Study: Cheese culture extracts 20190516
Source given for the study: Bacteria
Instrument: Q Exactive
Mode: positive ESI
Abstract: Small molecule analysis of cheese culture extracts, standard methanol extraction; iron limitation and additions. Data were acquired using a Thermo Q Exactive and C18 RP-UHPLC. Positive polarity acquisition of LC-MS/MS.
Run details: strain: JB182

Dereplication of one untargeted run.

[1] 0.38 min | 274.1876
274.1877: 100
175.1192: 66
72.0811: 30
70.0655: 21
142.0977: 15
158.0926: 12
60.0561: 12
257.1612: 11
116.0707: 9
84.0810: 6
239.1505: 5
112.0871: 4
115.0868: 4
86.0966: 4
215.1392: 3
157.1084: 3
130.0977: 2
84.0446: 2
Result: C11H24N5O3+; most likely C11H23N5O3 as [M+H]+. No structure assigned. Class: Carboxylic acids and derivatives. Estimated probability 0.96.
Peak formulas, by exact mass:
70.0655 C4H8N+
72.0811 C4H10N+
84.0810 C5H10N+
86.0966 C5H12N+
112.0871 C5H10N3+
115.0868 C5H11N2O+
116.0707 C5H10NO2+
142.0977 C6H12N3O+
157.1084 C6H13N4O+
158.0926 C6H12N3O2+
175.1192 C6H15N4O2+ (C5H9NO lost)
215.1392 C10H19N2O3+ (CH5N3 lost)
239.1505 C11H19N4O2+ (H2O + NH3 lost)
257.1612 C11H21N4O3+ (NH3 lost)
274.1877 precursor
Possible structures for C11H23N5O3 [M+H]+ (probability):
Arg-Val, CC(C)C(NC(=O)C(N)CCCNC(=N)N)C(=O)O: 6%
Valylarginine, CC(C)C(N)C(=O)NC(CCCNC(=N)N)C(=O)O: 4%
not listed: 90%

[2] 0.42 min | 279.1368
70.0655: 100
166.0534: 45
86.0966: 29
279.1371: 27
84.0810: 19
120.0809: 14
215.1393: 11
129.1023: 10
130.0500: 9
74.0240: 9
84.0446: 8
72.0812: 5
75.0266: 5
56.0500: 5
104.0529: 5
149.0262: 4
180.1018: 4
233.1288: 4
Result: C11H23N2O4S+; most likely C11H22N2O4S as [M+H]+. No structure assigned. Class: Carboxylic acids and derivatives. Estimated probability 0.96.
Peak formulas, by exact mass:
56.0500 C3H6N+
70.0655 C4H8N+
72.0812 C4H10N+
74.0240 C2H4NO2+
75.0266 C3H7S+
84.0446 C4H6NO+
84.0810 C5H10N+
86.0966 C5H12N+
104.0529 C4H10NS+
120.0809 C8H10N+
129.1023 C6H13N2O+
130.0500 C5H8NO3+
166.0534 C5H12NO3S+
215.1393 C10H19N2O3+ (CH4OS lost)
279.1371 precursor
Possible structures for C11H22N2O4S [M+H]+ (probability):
Ile-Met(O), CCC(C)C(N)C(=O)NC(CC[S+](C)[O-])C(=O)O: 32%
CC(C)CC(N)C(=O)NC(CCS(C)=O)C(=O)O: 9%
not listed: 59%

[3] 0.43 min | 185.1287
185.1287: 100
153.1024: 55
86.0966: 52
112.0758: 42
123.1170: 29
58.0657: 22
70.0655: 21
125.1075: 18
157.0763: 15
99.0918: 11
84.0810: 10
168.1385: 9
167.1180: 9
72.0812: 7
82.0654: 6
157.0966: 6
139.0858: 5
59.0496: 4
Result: Ion formula C9H17N2O2+; adduct and structure open. Estimated probability 0.99.
Peak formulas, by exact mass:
58.0657 C3H8N+
59.0496 C3H7O+
70.0655 C4H8N+
72.0812 C4H10N+
82.0654 C5H8N+
84.0810 C5H10N+
86.0966 C5H12N+ (C4H5NO2 lost)
99.0918 C5H11N2+ (C4H6O2 lost)
112.0758 C6H10NO+ (C3H7NO lost)
125.1075 C7H13N2+ (C2H4O2 lost)
139.0858 C7H11N2O+ (C2H6O lost)
153.1024 C8H13N2O+ (CH4O lost)
157.0966 C7H13N2O2+ (C2H4 lost)
167.1180 C9H15N2O+ (H2O lost)
185.1287 precursor

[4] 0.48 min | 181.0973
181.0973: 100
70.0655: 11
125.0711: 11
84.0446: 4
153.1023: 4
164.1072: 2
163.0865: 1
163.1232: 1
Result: Ion formula C9H13N2O2+; adduct and structure open. May be an in-source fragment. Estimated probability 1.00.
Peak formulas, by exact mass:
70.0655 C4H8N+
84.0446 C4H6NO+ (C5H7NO lost)
125.0711 C6H9N2O+ (C3H4O lost)
153.1023 C8H13N2O+ (CO lost)
163.0865 C9H11N2O+ (H2O lost)
181.0973 precursor

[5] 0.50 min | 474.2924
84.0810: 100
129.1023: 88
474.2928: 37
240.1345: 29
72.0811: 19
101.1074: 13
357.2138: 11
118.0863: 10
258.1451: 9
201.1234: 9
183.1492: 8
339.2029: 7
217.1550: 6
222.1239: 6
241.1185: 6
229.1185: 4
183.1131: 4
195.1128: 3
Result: C21H40N5O7+; most likely C21H39N5O7 as [M+H]+. No structure assigned. Estimated probability 0.98.
Peak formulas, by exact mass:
72.0811 C4H10N+
84.0810 C5H10N+
101.1074 C5H13N2+
118.0863 C5H12NO2+
129.1023 C6H13N2O+
183.1131 C9H15N2O2+
183.1492 C10H19N2O+
201.1234 C9H17N2O3+
217.1550 C10H21N2O3+
222.1239 C11H16N3O2+
229.1185 C10H17N2O4+
240.1345 C11H18N3O3+
241.1185 C11H17N2O4+
258.1451 C11H20N3O4+
339.2029 C16H27N4O4+
357.2138 C16H29N4O5+
474.2928 precursor
Possible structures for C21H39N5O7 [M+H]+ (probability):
CC(C)C(NC(=O)C(NC(=O)C(CCC(=O)O)NC(=O)C(N)CCCCN)C(C)C)C(=O)O (in silico): 19%
not listed: 81%

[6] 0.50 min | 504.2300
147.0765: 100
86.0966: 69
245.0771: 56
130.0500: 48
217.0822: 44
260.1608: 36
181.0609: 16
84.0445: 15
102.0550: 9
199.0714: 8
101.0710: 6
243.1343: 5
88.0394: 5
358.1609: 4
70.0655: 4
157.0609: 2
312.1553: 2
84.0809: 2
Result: C20H34N5O10+; most likely C20H33N5O10 as [M+H]+. No structure assigned. Class: Polypeptides. Estimated probability 1.00.
Peak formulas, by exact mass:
84.0445 C4H6NO+
86.0966 C5H12N+
88.0394 C3H6NO2+
101.0710 C4H9N2O+
102.0550 C4H8NO2+
130.0500 C5H8NO3+
147.0765 C5H11N2O3+
181.0609 C8H9N2O3+
199.0714 C8H11N2O4+
217.0822 C8H13N2O5+
243.1343 C11H19N2O4+
245.0771 C9H13N2O6+
260.1608 C11H22N3O4+
358.1609 C15H24N3O7+
Possible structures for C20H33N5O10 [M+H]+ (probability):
CC(C)CC(NC(=O)C(CCC(=O)O)NC(=O)C(N)CC(=O)O)C(=O)NC(CCC(N)=O)C(=O)O (in silico): 11%
CCC(C)C(NC(=O)C(CCC(=O)O)NC(=O)C(N)CC(=O)O)C(=O)NC(CCC(N)=O)C(=O)O (in silico): 3%
not listed: 86%

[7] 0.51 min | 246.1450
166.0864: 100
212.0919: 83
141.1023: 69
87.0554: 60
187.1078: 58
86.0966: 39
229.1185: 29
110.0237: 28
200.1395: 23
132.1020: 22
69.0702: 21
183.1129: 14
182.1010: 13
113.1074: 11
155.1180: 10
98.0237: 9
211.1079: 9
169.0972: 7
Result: C10H20N3O4+; most likely C10H19N3O4 as [M+H]+. No structure assigned. Class: Carboxylic acids and derivatives. Estimated probability 0.99.
Peak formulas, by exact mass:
69.0702 C5H9+
86.0966 C5H12N+
87.0554 C3H7N2O+
98.0237 C4H4NO2+
110.0237 C5H4NO2+
113.1074 C6H13N2+
132.1020 C6H14NO2+
141.1023 C7H13N2O+
155.1180 C8H15N2O+ (C2H5NO3 lost)
166.0864 C9H12NO2+ (CH8N2O2 lost)
169.0972 C8H13N2O2+ (C2H7NO2 lost)
183.1129 C9H15N2O2+ (CH5NO2 lost)
187.1078 C8H15N2O3+ (C2H5NO lost)
200.1395 C9H18N3O2+ (CH2O2 lost)
211.1079 C10H15N2O3+ (H2O + NH3 lost)
229.1185 C10H17N2O4+ (NH3 lost)
Possible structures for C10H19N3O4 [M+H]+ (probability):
Asparaginyl-Isoleucine, CCC(C)C(NC(=O)C(N)CC(N)=O)C(=O)O: 18%
Asn-Leu, CC(C)CC(NC(=O)C(N)CC(N)=O)C(=O)O: 4%
not listed: 78%

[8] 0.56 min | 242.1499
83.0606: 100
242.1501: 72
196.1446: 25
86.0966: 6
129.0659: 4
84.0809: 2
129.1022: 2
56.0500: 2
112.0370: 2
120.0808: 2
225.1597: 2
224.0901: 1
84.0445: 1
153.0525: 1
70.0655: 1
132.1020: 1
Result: Ion formula C11H20N3O3+; adduct and structure open. Class: Carboxylic acids and derivatives. Estimated probability 0.99.
Peak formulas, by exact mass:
83.0606 C4H7N2+
86.0966 C5H12N+
196.1446 C10H18N3O+ (CH2O2 lost)
242.1501 precursor

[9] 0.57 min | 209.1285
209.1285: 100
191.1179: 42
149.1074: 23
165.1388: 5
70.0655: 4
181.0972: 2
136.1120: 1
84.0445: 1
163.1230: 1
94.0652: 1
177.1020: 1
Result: Ion formula C11H17N2O2+; adduct and structure open. Estimated probability 0.99.
Peak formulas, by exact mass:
70.0655 C4H8N+
149.1074 C9H13N2+ (C2H4O2 lost)
165.1388 C10H17N2+ (CO2 lost)
181.0972 C9H13N2O2+ (C2H4 lost)
191.1179 C11H15N2O+ (H2O lost)
209.1285 precursor

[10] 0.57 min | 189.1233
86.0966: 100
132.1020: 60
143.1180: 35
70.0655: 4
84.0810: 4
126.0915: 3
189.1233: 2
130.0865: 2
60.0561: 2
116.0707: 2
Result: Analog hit: Gly-Val | CC(C)C(NC(=O)CN)C(=O)O | [M+H]+ | delta +14.0157 | +CH2. Formula C8H16N2O3, [M+H]+. Reads as one more CH2 (methylated form or homolog).
Peak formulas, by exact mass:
70.0655 C4H8N+
84.0810 C5H10N+
86.0966 C5H12N+
116.0707 C5H10NO2+ (C3H7NO lost)
130.0865 C6H12NO2+ (C2H5NO lost)
132.1020 C6H14NO2+ (C2H3NO lost)
143.1180 C7H15N2O+ (CH2O2 lost)
189.1233 precursor

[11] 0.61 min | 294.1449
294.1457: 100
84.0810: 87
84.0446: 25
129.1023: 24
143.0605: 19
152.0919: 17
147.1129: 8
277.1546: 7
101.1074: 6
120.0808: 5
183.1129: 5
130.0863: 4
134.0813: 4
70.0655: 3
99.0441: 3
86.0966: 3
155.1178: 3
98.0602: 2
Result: Ion C14H20N3O4+; neutral C14H19N3O4, RDBE 7; structure open.
Peak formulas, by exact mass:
84.0446 C4H6NO+
84.0810 C5H10N+
101.1074 C5H13N2+
120.0808 C8H10N+
129.1023 C6H13N2O+
130.0863 C6H12NO2+
134.0813 C5H12NO3+
143.0605 C9H7N2+
147.1129 C6H15N2O2+
152.0919 C5H14NO4+
183.1129 C9H15N2O2+
294.1457 precursor

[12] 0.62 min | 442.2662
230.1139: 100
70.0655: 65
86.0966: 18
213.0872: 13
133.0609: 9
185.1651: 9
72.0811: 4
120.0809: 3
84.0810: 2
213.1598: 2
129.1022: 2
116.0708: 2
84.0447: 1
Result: C20H36N5O6+; most likely C20H35N5O6 as [M+H]+. No structure assigned. Estimated probability 1.00.
Peak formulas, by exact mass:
70.0655 C4H8N+
72.0811 C4H10N+
86.0966 C5H12N+
133.0609 C4H9N2O3+
185.1651 C10H21N2O+
213.0872 C9H13N2O4+
230.1139 C9H16N3O4+
Possible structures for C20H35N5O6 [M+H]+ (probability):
CC(C)CC(N)C(=O)NC(C(=O)N1CCCC1C(=O)NC(CC(N)=O)C(=O)O)C(C)C (in silico): 7%
CCC(C)C(N)C(=O)NC(C(=O)N1CCCC1C(=O)NC(CC(N)=O)C(=O)O)C(C)C (in silico): 4%
not listed: 89%

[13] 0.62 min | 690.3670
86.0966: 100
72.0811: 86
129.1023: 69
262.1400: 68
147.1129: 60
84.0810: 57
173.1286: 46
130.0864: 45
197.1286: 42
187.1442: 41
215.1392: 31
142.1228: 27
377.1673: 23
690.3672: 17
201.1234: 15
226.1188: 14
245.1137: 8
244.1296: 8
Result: C29H52N7O12+; most likely C29H51N7O12 as [M+H]+. No structure assigned. Estimated probability 0.92.
Peak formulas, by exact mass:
72.0811 C4H10N+
84.0810 C5H10N+
86.0966 C5H12N+
129.1023 C6H13N2O+
130.0864 C6H12NO2+
142.1228 C8H16NO+
147.1129 C6H15N2O2+
173.1286 C8H17N2O2+
187.1442 C9H19N2O2+
197.1286 C10H17N2O2+
201.1234 C9H17N2O3+
215.1392 C10H19N2O3+
226.1188 C10H16N3O3+
244.1296 C10H18N3O4+
245.1137 C10H17N2O5+
262.1400 C10H20N3O5+
690.3672 precursor

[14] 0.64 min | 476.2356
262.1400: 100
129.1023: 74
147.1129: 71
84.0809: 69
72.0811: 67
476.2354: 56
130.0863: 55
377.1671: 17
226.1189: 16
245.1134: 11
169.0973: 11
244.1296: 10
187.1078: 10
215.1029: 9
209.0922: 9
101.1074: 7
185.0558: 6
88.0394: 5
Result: C19H34N5O9+; most likely C19H33N5O9 as [M+H]+. No structure assigned. Class: Polypeptides. Estimated probability 1.00.
Peak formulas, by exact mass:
72.0811 C4H10N+
84.0809 C5H10N+
88.0394 C3H6NO2+
101.1074 C5H13N2+
129.1023 C6H13N2O+
130.0863 C6H12NO2+
147.1129 C6H15N2O2+
169.0973 C8H13N2O2+
185.0558 C7H9N2O4+
187.1078 C8H15N2O3+
209.0922 C10H13N2O3+
215.1029 C9H15N2O4+
226.1189 C10H16N3O3+
244.1296 C10H18N3O4+
245.1134 C10H17N2O5+
262.1400 C10H20N3O5+
377.1671 C14H25N4O8+ (C5H9NO lost)
476.2354 precursor
Possible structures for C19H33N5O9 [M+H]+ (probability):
CC(C)C(N)C(=O)NC(CC(=O)O)C(=O)NC(CC(=O)O)C(=O)NC(CCCCN)C(=O)O (in silico): 19%
not listed: 81%

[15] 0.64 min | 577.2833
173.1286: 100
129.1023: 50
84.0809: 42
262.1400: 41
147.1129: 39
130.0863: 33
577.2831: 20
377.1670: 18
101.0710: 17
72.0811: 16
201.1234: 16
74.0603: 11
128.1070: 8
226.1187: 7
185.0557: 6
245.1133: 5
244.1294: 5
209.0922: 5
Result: C23H41N6O11+; most likely C23H40N6O11 as [M+H]+. No structure assigned. Class: Carboxylic acids and derivatives. Estimated probability 0.99.
Peak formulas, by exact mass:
72.0811 C4H10N+
74.0603 C3H8NO+
84.0809 C5H10N+
101.0710 C4H9N2O+
128.1070 C7H14NO+
129.1023 C6H13N2O+
130.0863 C6H12NO2+
147.1129 C6H15N2O2+
173.1286 C8H17N2O2+
185.0557 C7H9N2O4+
201.1234 C9H17N2O3+
209.0922 C10H13N2O3+
226.1187 C10H16N3O3+
244.1294 C10H18N3O4+
245.1133 C10H17N2O5+
262.1400 C10H20N3O5+
377.1670 C14H25N4O8+
577.2831 precursor
Possible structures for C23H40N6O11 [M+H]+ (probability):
CC(C)C(NC(=O)C(N)C(C)O)C(=O)NC(CC(=O)O)C(=O)NC(CC(=O)O)C(=O)NC(CCCCN)C(=O)O (in silico): 13%
not listed: 87%

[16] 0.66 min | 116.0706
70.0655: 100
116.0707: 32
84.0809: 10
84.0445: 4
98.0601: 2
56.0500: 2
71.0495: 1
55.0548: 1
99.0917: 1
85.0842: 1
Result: Ion formula C5H10NO2+; adduct and structure open. May be an in-source fragment. Estimated probability 1.00.
Peak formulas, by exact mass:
70.0655 C4H8N+ (CH2O2 lost)
84.0445 C4H6NO+ (CH4O lost)
116.0707 precursor

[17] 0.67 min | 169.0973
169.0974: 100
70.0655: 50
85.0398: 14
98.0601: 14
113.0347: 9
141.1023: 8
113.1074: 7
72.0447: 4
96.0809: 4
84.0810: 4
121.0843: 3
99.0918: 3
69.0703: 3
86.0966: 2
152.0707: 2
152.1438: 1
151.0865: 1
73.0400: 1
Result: C8H13N2O2+; most likely C8H12N2O2 as [M+H]+. No structure assigned. Estimated probability 0.83.
Peak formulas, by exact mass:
69.0703 C5H9+
70.0655 C4H8N+ (C4H5NO2 lost)
72.0447 C3H6NO+ (C5H7NO lost)
84.0810 C5H10N+ (C3H3NO2 lost)
85.0398 C3H5N2O+ (C5H8O lost)
86.0966 C5H12N+ (C3HNO2 lost)
96.0809 C6H10N+ (C2H3NO2 lost)
98.0601 C5H8NO+ (C3H5NO lost)
99.0918 C5H11N2+ (C3H2O2 lost)
113.0347 C4H5N2O2+ (C4H8 lost)
113.1074 C6H13N2+ (C2O2 lost)
141.1023 C7H13N2O+ (CO lost)
169.0974 precursor
Possible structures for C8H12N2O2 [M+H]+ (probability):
Cyclo(-Ala-Pro), CC1N=C(O)C2CCCN2C1=O: 35%
not listed: 65%

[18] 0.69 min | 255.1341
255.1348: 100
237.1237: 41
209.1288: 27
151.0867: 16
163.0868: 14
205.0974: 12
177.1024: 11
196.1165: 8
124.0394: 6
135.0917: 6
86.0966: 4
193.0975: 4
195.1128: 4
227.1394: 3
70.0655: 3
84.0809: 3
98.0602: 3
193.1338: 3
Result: C12H19N2O4+; most likely C12H18N2O4 as [M+H]+. No structure assigned. Estimated probability 0.82.
Peak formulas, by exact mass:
70.0655 C4H8N+
84.0809 C5H10N+
86.0966 C5H12N+
98.0602 C5H8NO+
124.0394 C6H6NO2+
135.0917 C8H11N2+
151.0867 C8H11N2O+
163.0868 C9H11N2O+ (C3H8O3 lost)
177.1024 C10H13N2O+ (C2H6O3 lost)
193.0975 C10H13N2O2+ (C2H6O2 lost)
193.1338 C11H17N2O+ (CH2O3 lost)
195.1128 C10H15N2O2+ (C2H4O2 lost)
205.0974 C11H13N2O2+ (CH6O2 lost)
209.1288 C11H17N2O2+ (CH2O2 lost)
227.1394 C11H19N2O3+ (CO lost)
237.1237 C12H17N2O3+ (H2O lost)
255.1348 precursor

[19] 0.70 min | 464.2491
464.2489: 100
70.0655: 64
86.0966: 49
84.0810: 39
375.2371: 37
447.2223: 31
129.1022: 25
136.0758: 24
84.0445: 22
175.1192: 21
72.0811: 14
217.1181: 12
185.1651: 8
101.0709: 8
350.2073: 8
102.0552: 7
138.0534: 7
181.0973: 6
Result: C20H35N5NaO6+; most likely C20H35N5O6 as [M+Na]+. No structure assigned. Estimated probability 0.94.
Peak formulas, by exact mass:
70.0655 C4H8N+
72.0811 C4H10N+
84.0445 C4H6NO+
84.0810 C5H10N+
86.0966 C5H12N+
101.0709 C4H9N2O+
102.0552 C4H8NO2+
129.1022 C6H13N2O+
136.0758 C8H10NO+
138.0534 C5H9NNaO2+
175.1192 C6H15N4O2+
181.0973 C9H13N2O2+
185.1651 C10H21N2O+
217.1181 C9H17N2O4+
350.2073 C18H28N3O4+
375.2371 C18H32N4NaO3+ (C2H3NO3 lost)
447.2223 C20H32N4NaO6+ (NH3 lost)
464.2489 precursor

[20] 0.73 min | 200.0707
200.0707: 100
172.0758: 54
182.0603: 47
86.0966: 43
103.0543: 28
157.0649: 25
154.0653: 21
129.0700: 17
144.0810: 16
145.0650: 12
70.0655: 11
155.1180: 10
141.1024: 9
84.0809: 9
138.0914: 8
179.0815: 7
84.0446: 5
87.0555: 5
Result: Ion formula C12H10NO2+; adduct and structure open. May be an in-source fragment. Estimated probability 0.99.
Peak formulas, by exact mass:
84.0446 C4H6NO+
103.0543 C8H7+ (C4H3NO2 lost)
129.0700 C10H9+ (C2HNO2 lost)
144.0810 C10H10N+ (C2O2 lost)
145.0650 C10H9O+ (C2HNO lost)
154.0653 C11H8N+ (CH2O2 lost)
157.0649 C11H9O+ (HNCO lost)
172.0758 C11H10NO+ (CO lost)
182.0603 C12H8NO+ (H2O lost)
200.0707 precursor

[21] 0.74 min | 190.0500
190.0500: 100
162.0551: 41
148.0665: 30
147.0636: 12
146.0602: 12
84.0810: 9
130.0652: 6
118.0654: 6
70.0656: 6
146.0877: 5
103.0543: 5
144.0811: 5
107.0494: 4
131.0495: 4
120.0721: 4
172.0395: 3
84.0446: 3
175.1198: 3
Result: C10H8NO3+; most likely C10H7NO3 as [M+H]+. No structure assigned. Estimated probability 0.97.
Peak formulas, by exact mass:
103.0543 C8H7+ (C2HNO3 lost)
107.0494 C7H7O+ (C3HNO2 lost)
118.0654 C8H8N+ (C2O3 lost)
131.0495 C9H7O+ (CHNO2 lost)
146.0602 C9H8NO+ (CO2 lost)
162.0551 C9H8NO2+ (CO lost)
172.0395 C10H6NO2+ (H2O lost)
190.0500 precursor

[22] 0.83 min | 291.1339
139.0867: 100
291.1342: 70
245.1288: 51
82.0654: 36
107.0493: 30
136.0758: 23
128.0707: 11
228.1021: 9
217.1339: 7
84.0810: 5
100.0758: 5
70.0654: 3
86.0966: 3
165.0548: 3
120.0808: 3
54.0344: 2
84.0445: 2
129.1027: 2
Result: Best ion formula, uncertain: C15H19N2O4+. Estimated probability 0.56.
Peak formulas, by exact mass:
82.0654 C5H8N+
84.0810 C5H10N+
100.0758 C5H10NO+
107.0493 C7H7O+
128.0707 C6H10NO2+
136.0758 C8H10NO+
139.0867 C7H11N2O+
217.1339 C13H17N2O+ (C2H2O3 lost)
228.1021 C14H14NO2+ (CH5NO2 lost)
245.1288 C14H17N2O2+ (CH2O2 lost)
291.1342 precursor
Possible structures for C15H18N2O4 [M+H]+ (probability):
O=C(NC(Cc1ccc(O)cc1)C(=O)O)C1=NCCCC1 (in silico): 15%
not listed: 85%

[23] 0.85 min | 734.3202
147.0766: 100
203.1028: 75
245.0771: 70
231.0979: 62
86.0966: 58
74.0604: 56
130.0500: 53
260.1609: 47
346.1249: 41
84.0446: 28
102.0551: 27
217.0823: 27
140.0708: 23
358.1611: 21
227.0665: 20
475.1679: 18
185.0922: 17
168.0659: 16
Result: C29H48N7O15+; most likely C29H47N7O15 as [M+H]+. No structure assigned. Class: Carboxylic acids and derivatives. Estimated probability 0.98.
Peak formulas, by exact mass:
74.0604 C3H8NO+
84.0446 C4H6NO+
86.0966 C5H12N+
102.0551 C4H8NO2+
130.0500 C5H8NO3+
140.0708 C7H10NO2+
147.0766 C5H11N2O3+
168.0659 C8H10NO3+
185.0922 C8H13N2O3+
203.1028 C8H15N2O4+
217.0823 C8H13N2O5+
227.0665 C9H11N2O5+
231.0979 C9H15N2O5+
245.0771 C9H13N2O6+
260.1609 C11H22N3O4+
346.1249 C13H20N3O8+
358.1611 C15H24N3O7+

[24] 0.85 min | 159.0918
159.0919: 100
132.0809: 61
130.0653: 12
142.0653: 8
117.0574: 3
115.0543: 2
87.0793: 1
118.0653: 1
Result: C10H11N2+; most likely C10H10N2 as [M+H]+. No structure assigned. Estimated probability 0.81.
Peak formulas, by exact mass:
130.0653 C9H8N+ (CH3N lost)
132.0809 C9H10N+ (HCN lost)
142.0653 C10H8N+ (NH3 lost)
159.0919 precursor
Possible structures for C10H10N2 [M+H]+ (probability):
1,2,3,4-tetrahydropyrrolo[2,3-b]indole, c1ccc2c3c([nH]c2c1)NCC3: 13%
not listed: 87%

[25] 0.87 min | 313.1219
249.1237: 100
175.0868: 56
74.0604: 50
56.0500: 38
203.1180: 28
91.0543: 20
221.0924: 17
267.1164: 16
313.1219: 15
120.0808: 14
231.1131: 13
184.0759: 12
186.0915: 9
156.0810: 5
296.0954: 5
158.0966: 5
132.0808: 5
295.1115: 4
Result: C14H21N2O4S+; most likely C14H20N2O4S as [M+H]+. No structure assigned. Class: Carboxylic acids and derivatives. Estimated probability 0.99.
Peak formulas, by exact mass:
56.0500 C3H6N+
74.0604 C3H8NO+
91.0543 C7H7+
120.0808 C8H10N+
132.0808 C9H10N+
156.0810 C11H10N+
158.0966 C11H12N+
175.0868 C10H11N2O+
184.0759 C12H10NO+
186.0915 C12H12NO+
203.1180 C12H15N2O+
221.0924 C11H13N2O3+ (C3H8OS lost)
231.1131 C13H15N2O2+ (CH6O2S lost)
249.1237 C13H17N2O3+ (CH4OS lost)
267.1164 C13H19N2O2S+ (CH2O2 lost)
295.1115 C14H19N2O3S+ (H2O lost)
296.0954 C14H18NO4S+ (NH3 lost)
313.1219 precursor
Possible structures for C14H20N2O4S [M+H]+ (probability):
CS(=O)CCC(N)C(=O)NC(Cc1ccccc1)C(=O)O (in silico): 22%
not listed: 78%

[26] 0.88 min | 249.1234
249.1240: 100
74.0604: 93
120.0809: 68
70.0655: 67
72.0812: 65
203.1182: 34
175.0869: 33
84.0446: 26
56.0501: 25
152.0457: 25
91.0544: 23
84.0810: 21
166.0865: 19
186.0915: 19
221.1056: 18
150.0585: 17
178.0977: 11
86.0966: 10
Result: Ion formula C13H17N2O3+; adduct and structure open. Class: Carboxylic acids and derivatives. Estimated probability 0.99.
Peak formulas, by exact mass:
56.0501 C3H6N+
70.0655 C4H8N+
72.0812 C4H10N+
74.0604 C3H8NO+
84.0446 C4H6NO+
84.0810 C5H10N+
86.0966 C5H12N+
91.0544 C7H7+
120.0809 C8H10N+
166.0865 C9H12NO2+ (C4H5NO lost)
175.0869 C10H11N2O+ (C3H6O2 lost)
186.0915 C12H12NO+ (CH5NO2 lost)
203.1182 C12H15N2O+ (CH2O2 lost)
221.1056 C12H15NO3+•
249.1240 precursor

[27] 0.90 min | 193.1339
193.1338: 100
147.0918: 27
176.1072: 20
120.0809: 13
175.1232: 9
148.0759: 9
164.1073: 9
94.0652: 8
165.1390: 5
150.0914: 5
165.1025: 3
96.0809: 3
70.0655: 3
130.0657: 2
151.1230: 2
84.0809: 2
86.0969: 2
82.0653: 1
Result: Ion formula C11H17N2O+; adduct and structure open. Estimated probability 0.98.
Peak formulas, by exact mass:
70.0655 C4H8N+
82.0653 C5H8N+
84.0809 C5H10N+
86.0969 C5H12N+
94.0652 C6H8N+ (C5H9NO lost)
96.0809 C6H10N+ (C5H7NO lost)
120.0809 C8H10N+ (C3H7NO lost)
130.0657 C9H8N+ (C2H9NO lost)
147.0918 C9H11N2+ (C2H6O lost)
148.0759 C9H10NO+ (C2H7N lost)
150.0914 C9H12NO+ (C2H5N lost)
151.1230 C9H15N2+ (C2H2O lost)
164.1073 C10H14NO+ (CH3N lost)
165.1025 C9H13N2O+ (C2H4 lost)
165.1390 C10H17N2+ (CO lost)
175.1232 C11H15N2+ (H2O lost)
176.1072 C11H14NO+ (NH3 lost)
193.1338 precursor

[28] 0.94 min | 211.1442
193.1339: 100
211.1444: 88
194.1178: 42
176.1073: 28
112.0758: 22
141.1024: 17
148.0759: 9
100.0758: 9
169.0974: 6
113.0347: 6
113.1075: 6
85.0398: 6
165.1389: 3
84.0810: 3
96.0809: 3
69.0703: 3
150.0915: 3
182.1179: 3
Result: C11H19N2O2+; most likely C11H18N2O2 as [M+H]+. No structure assigned. Estimated probability 0.95.
Peak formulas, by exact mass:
85.0398 C3H5N2O+
100.0758 C5H10NO+
112.0758 C6H10NO+ (C5H9NO lost)
113.0347 C4H5N2O2+ (C7H14 lost)
113.1075 C6H13N2+ (C5H6O2 lost)
141.1024 C7H13N2O+ (C4H6O lost)
148.0759 C9H10NO+ (C2H9NO lost)
169.0974 C8H13N2O2+ (C3H6 lost)
176.1073 C11H14NO+ (H2O + NH3 lost)
193.1339 C11H17N2O+ (H2O lost)
194.1178 C11H16NO2+ (NH3 lost)
211.1444 precursor

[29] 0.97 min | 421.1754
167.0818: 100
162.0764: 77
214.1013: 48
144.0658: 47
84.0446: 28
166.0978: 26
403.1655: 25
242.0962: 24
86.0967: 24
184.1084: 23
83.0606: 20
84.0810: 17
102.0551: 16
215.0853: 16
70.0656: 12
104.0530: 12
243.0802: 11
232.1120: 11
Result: C16H29N4O7S+; most likely C16H28N4O7S as [M+H]+. No structure assigned. Estimated probability 0.97.
Peak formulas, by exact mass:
70.0656 C4H8N+
83.0606 C4H7N2+
84.0446 C4H6NO+
84.0810 C5H10N+
86.0967 C5H12N+
102.0551 C4H8NO2+
104.0530 C4H10NS+
144.0658 C6H10NO3+
162.0764 C6H12NO4+
166.0978 C8H12N3O+
167.0818 C8H11N2O2+
184.1084 C8H14N3O2+
214.1013 C9H16N3OS+
215.0853 C9H15N2O2S+
232.1120 C9H18N3O2S+
242.0962 C10H16N3O2S+
243.0802 C10H15N2O3S+
403.1655 C16H27N4O6S+ (H2O lost)
Possible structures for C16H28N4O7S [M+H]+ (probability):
COC(=O)C(CCC(=O)O)NC(=O)C(CCSC)NC(=O)C(N)CCC(N)=O (in silico): 19%
not listed: 81%
